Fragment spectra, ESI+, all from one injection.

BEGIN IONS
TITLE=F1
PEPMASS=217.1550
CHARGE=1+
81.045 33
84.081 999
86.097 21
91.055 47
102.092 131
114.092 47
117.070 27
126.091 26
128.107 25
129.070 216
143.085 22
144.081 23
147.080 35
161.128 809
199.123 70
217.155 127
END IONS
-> C10H21N2O3+; most likely C10H20N2O3 as [M+H]+. No structure assigned. Class: Carboxylic acids and derivatives. (p = 0.92). Elutes at 178 s.
Peaks: 84.081 = C5H10N+ | 91.055 = C7H7+ | 102.092 = C5H12NO+ | 114.092 = C6H12NO+ | 161.128 = C7H17N2O2+ (loss of C3H4O) | 217.155 = C10H21N2O3+ (precursor)
Ranked candidates for C10H20N2O3 [M+H]+: CCC(=O)N(O)CCCCCNC(C)=O (in silico): 0.15 | not listed: 0.85

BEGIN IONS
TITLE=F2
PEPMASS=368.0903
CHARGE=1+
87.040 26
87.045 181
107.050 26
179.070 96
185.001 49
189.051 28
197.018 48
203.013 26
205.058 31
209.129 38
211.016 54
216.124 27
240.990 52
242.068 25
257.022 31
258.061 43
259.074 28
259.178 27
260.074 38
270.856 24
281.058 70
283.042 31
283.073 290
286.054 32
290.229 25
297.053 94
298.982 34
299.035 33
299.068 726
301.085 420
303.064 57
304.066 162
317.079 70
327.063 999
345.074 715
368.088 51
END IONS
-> Unassigned. Elutes at 179 s.

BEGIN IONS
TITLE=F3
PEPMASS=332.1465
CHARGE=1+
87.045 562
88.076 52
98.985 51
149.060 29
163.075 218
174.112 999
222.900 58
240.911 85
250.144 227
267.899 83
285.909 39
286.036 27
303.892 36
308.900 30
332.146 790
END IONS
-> C16H23NNaO5+; most likely C16H23NO5 as [M+Na]+. No structure assigned. This ion alone may not settle the call. (p = 0.90). Elutes at 182 s.
Peaks: 87.045 = C4H7O2+ | 88.076 = C4H10NO+ | 163.075 = C10H11O2+ | 174.112 = C8H16NO3+ | 250.144 = C14H20NO3+ (loss of C2H3NaO2) | 332.146 = C16H23NNaO5+ (precursor)

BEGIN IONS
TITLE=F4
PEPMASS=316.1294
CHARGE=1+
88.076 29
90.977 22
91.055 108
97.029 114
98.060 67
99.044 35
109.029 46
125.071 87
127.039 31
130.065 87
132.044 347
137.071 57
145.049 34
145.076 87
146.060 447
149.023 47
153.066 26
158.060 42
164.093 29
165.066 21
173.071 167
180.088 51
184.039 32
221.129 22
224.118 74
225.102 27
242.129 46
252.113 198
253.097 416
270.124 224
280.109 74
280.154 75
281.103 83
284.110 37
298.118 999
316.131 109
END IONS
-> C16H18N3O4+; most likely C16H17N3O4 as [M+H]+. No structure assigned. (p = 0.96). Elutes at 184 s.
Peaks: 91.055 = C7H7+ | 97.029 = C5H5O2+ | 98.060 = C5H8NO+ | 109.029 = C6H5O2+ | 125.071 = C6H9N2O+ | 130.065 = C9H8N+ | 132.044 = C8H6NO+ | 137.071 = C7H9N2O+ | 145.076 = C9H9N2+ | 146.060 = C9H8NO+ | 149.023 = C8H5O3+ | 158.060 = C10H8NO+ | 173.071 = C10H9N2O+ | 224.118 = C14H14N3+ (loss of C2H4O4) | 242.129 = C14H16N3O+ (loss of C2H2O3) | 252.113 = C15H14N3O+ (loss of CH2O2 + H2O) | 253.097 = C15H13N2O2+ (loss of CH5NO2) | 270.124 = C15H16N3O2+ (loss of CH2O2) | 280.109 = C16H14N3O2+ (loss of 2 H2O) | 298.118 = C16H16N3O3+ (loss of H2O) | 316.131 = C16H18N3O4+ (precursor)
Ranked candidates for C16H17N3O4 [M+H]+: Asperochramide D, O=C1NC(CC2(O)C(=O)Nc3ccccc32)C(=O)N2CCCC12: 0.34 | O=C1C2CC3(O)c4cccc(O)c4NC3N2C(=O)C2CCCN12 (in silico): 0.03 | not listed: 0.63

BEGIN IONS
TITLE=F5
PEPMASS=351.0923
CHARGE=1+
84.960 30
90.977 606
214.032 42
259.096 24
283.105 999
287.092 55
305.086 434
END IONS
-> No confident match or formula. Elutes at 184 s.

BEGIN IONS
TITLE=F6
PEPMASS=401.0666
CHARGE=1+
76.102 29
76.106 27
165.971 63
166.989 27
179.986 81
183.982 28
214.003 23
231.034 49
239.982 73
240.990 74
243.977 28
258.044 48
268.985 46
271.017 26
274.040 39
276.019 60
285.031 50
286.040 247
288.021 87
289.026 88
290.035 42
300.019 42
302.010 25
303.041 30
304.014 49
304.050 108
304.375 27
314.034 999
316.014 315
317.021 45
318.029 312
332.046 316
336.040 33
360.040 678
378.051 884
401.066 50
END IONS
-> No annotation. Elutes at 185 s.

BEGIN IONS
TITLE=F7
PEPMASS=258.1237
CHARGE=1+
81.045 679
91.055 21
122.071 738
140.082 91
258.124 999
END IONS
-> C14H16N3O2+; most likely C14H15N3O2 as [M+H]+. No structure assigned. Class: Benzene and substituted derivatives. (p = 0.96). Elutes at 185 s.
Peaks: 81.045 = C4H5N2+ | 122.071 = C6H8N3+ | 140.082 = C6H10N3O+ | 258.124 = C14H16N3O2+ (precursor)
Ranked candidates for C14H15N3O2 [M+H]+: Cc1ncc(COC(=O)Cc2ccccc2)c(N)n1 (in silico): 0.23 | not listed: 0.77

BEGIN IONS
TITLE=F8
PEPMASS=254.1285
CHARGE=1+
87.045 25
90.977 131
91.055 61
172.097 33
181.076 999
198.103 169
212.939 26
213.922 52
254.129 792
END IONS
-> C15H16N3O+; most likely C15H15N3O as [M+H]+. No structure assigned. (p = 0.93). Elutes at 193 s.
Peaks: 91.055 = C7H7+ | 181.076 = C12H9N2+ (loss of C3H7NO) | 198.103 = C12H12N3+ (loss of C3H4O) | 254.129 = C15H16N3O+ (precursor)
Ranked candidates for C15H15N3O [M+H]+: CCC(=O)NCc1nccc2c1[nH]c1ccccc12 (in silico): 0.17 | not listed: 0.83

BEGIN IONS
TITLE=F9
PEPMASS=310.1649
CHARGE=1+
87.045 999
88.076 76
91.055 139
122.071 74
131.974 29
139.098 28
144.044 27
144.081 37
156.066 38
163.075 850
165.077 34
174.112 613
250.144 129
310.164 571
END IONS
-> Ion formula C16H24NO5+; adduct and structure open. (p = 0.99). Elutes at 193 s.
Peaks: 87.045 = C4H7O2+ | 88.076 = C4H10NO+ | 91.055 = C7H7+ | 163.075 = C10H11O2+ | 174.112 = C8H16NO3+ | 250.144 = C14H20NO3+ (loss of C2H4O2) | 310.164 = C16H24NO5+ (precursor)

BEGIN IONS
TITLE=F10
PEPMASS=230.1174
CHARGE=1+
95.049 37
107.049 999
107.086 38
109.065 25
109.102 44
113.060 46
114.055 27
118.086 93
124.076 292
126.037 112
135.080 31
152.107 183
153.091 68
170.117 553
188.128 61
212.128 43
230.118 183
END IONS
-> Ion formula C14H16NO2+; adduct and structure open. Class: Phenols. (p = 0.95). Elutes at 194 s.
Peaks: 107.049 = C7H7O+ | 109.102 = C8H13+ | 113.060 = C6H9O2+ | 124.076 = C7H10NO+ | 153.091 = C9H13O2+ (loss of C5H3N) | 230.118 = C14H16NO2+ (precursor)

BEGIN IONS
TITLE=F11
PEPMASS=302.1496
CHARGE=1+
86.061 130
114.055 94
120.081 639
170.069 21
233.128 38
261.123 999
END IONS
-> Best ion formula, uncertain: C16H20N3O3+. This ion alone may not settle the call. (p = 0.62). Elutes at 197 s.
Peaks: 86.061 = C4H8NO+ | 114.055 = C5H8NO2+ | 120.081 = C8H10N+ | 261.123 = C14H17N2O3+ (loss of C2H3N)

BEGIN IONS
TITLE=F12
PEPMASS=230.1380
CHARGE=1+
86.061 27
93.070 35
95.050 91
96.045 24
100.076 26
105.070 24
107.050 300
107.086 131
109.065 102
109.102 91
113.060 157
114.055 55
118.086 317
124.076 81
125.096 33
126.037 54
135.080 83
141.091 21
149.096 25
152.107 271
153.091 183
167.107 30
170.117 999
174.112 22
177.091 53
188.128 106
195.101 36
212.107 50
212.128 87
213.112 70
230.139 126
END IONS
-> C11H20NO4+; most likely C11H19NO4 as [M+H]+. No structure assigned. (p = 0.82). Elutes at 198 s.
Peaks: 95.050 = C6H7O+ | 107.050 = C7H7O+ | 107.086 = C8H11+ | 109.065 = C7H9O+ | 109.102 = C8H13+ | 113.060 = C6H9O2+ | 114.055 = C5H8NO2+ | 118.086 = C5H12NO2+ | 124.076 = C7H10NO+ | 135.080 = C9H11O+ (loss of C2H9NO3) | 152.107 = C9H14NO+ (loss of C2H6O3) | 153.091 = C9H13O2+ (loss of C2H7NO2) | 170.117 = C9H16NO2+ (loss of C2H4O2) | 177.091 = C11H13O2+ (loss of 2 H2O + NH3) | 188.128 = C9H18NO3+ (loss of C2H2O) | 212.128 = C11H18NO3+ (loss of H2O) | 213.112 = C11H17O4+ (loss of NH3) | 230.139 = C11H20NO4+ (precursor)

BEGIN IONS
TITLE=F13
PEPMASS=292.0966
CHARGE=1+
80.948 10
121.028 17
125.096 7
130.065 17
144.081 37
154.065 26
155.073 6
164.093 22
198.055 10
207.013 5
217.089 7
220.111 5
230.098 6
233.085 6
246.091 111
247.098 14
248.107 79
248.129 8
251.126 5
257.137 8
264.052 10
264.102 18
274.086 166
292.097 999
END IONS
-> C18H14NO3+; most likely C18H13NO3 as [M+H]+. No structure assigned. (p = 0.95). Elutes at 204 s.
Peaks: 121.028 = C7H5O2+ | 130.065 = C9H8N+ | 144.081 = C10H10N+ | 154.065 = C11H8N+ | 198.055 = C12H8NO2+ (loss of C6H6O) | 246.091 = C17H12NO+ (loss of CH2O2) | 248.107 = C17H14NO+ (loss of CO2) | 264.102 = C17H14NO2+ (loss of CO) | 274.086 = C18H12NO2+ (loss of H2O) | 292.097 = C18H14NO3+ (precursor)

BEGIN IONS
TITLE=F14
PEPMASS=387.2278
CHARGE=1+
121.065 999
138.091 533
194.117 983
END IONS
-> Ion formula C22H31N2O4+; adduct and structure open. (p = 1.00). Elutes at 205 s.
Peaks: 121.065 = C8H9O+ | 138.091 = C8H12NO+ | 194.117 = C11H16NO2+

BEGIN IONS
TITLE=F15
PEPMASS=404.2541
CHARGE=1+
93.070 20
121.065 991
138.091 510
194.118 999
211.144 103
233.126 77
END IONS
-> Ion formula C22H34N3O4+; adduct and structure open. This ion alone may not settle the call. (p = 0.92). Elutes at 205 s.
Peaks: 121.065 = C8H9O+ | 138.091 = C8H12NO+ | 194.118 = C11H16NO2+ | 211.144 = C11H19N2O2+

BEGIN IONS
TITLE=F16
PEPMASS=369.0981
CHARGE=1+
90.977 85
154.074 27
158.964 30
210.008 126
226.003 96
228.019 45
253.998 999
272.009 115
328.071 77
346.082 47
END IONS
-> No annotation. Elutes at 211 s.

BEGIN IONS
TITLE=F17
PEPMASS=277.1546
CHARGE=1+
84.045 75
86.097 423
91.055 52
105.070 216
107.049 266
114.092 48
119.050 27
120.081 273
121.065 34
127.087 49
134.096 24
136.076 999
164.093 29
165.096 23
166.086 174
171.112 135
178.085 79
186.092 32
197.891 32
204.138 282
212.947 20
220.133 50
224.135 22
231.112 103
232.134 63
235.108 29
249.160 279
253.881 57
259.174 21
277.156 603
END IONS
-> Ion formula C15H21N2O3+; adduct and structure open. (p = 1.00). Elutes at 212 s.
Peaks: 84.045 = C4H6NO+ | 86.097 = C5H12N+ | 91.055 = C7H7+ | 105.070 = C8H9+ | 107.049 = C7H7O+ | 114.092 = C6H12NO+ | 120.081 = C8H10N+ | 127.087 = C6H11N2O+ | 136.076 = C8H10NO+ | 166.086 = C9H12NO2+ | 171.112 = C8H15N2O2+ | 204.138 = C13H18NO+ (loss of C2H3NO2) | 220.133 = C13H18NO2+ (loss of C2H3NO) | 231.112 = C13H15N2O2+ (loss of C2H6O) | 232.134 = C14H18NO2+ (loss of CH3NO) | 249.160 = C14H21N2O2+ (loss of CO) | 277.156 = C15H21N2O3+ (precursor)

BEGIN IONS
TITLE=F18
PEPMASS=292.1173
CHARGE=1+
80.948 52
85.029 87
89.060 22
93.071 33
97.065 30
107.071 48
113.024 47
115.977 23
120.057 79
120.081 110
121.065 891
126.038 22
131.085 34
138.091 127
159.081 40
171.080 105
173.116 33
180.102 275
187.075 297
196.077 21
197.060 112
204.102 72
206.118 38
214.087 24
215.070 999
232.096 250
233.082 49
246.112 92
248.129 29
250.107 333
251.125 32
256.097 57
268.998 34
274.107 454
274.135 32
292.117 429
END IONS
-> Ion formula C15H18NO5+; adduct and structure open. (p = 0.94). Elutes at 215 s.
Peaks: 85.029 = C4H5O2+ | 107.071 = C4H11O3+ | 113.024 = C5H5O3+ | 120.081 = C8H10N+ | 121.065 = C8H9O+ | 138.091 = C8H12NO+ | 171.080 = C12H11O+ | 180.102 = C10H14NO2+ | 187.075 = C12H11O2+ | 197.060 = C13H9O2+ (loss of C2H9NO3) | 204.102 = C12H14NO2+ (loss of C3H4O3) | 215.070 = C13H11O3+ (loss of C2H7NO2) | 232.096 = C13H14NO3+ (loss of C2H4O2) | 233.082 = C13H13O4+ (loss of C2H5NO) | 246.112 = C14H16NO3+ (loss of CH2O2) | 250.107 = C13H16NO4+ (loss of C2H2O) | 256.097 = C15H14NO3+ (loss of 2 H2O) | 274.107 = C15H16NO4+ (loss of H2O) | 292.117 = C15H18NO5+ (precursor)

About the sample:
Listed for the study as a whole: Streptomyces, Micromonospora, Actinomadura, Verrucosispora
Acquired on: Q Exactive
Medium: medium A1
Extract: ethyl acetate
Strain: PTE-030
Method: Q Exactive, C18, positive mode
Time: 7 days
Material: bacterial culture crude extract
Title: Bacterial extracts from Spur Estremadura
